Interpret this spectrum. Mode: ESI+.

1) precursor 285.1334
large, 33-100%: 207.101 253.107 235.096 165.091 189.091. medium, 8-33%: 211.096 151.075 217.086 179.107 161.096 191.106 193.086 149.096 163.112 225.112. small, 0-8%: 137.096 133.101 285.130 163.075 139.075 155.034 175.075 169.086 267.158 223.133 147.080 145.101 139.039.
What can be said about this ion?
C14H21O6+; most likely C14H20O6 as [M+H]+. No structure assigned. Confidence 0.85. RT 520 s.
Assigned peaks: 285.130 precursor; 253.107 C13H17O5+ (loss of CH4O); 235.096 C13H15O4+ (loss of CH6O2); 225.112 C12H17O4+ (loss of C2H4O2); 217.086 C13H13O3+ (loss of CH8O3); 211.096 C11H15O4+ (loss of C3H6O2); 207.101 C12H15O3+ (loss of C2H6O3); 193.086 C11H13O3+ (loss of C3H8O3); 191.106 C12H15O2+ (loss of C2H6O4); 189.091 C12H13O2+ (loss of C2H8O4); 179.107 C11H15O2+ (loss of C3H6O4); 175.075 C11H11O2+ (loss of C3H10O4); 169.086 C9H13O3+ (loss of C5H8O3); 165.091 C10H13O2+ (loss of C4H8O4); 163.112 C11H15O+ (loss of C3H6O5); 163.075 C10H11O2+ (loss of C4H10O4); 161.096 C11H13O+ (loss of C3H8O5); 155.034 C7H7O4+ (loss of C7H14O2); 151.075 C9H11O2+ (loss of C5H10O4); 149.096 C10H13O+ (loss of C4H8O5); 139.075 C8H11O2+ (loss of C6H10O4); 137.096 C9H13O+ (loss of C5H8O5); 133.101 C10H13+ (loss of C4H8O6)

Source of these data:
Organism: Ostreopsis
Acquired on: LTQ Orbitrap Elite
This injection: extract: PPL solid phase extraction at pH 2; material: culture supernatant
Title: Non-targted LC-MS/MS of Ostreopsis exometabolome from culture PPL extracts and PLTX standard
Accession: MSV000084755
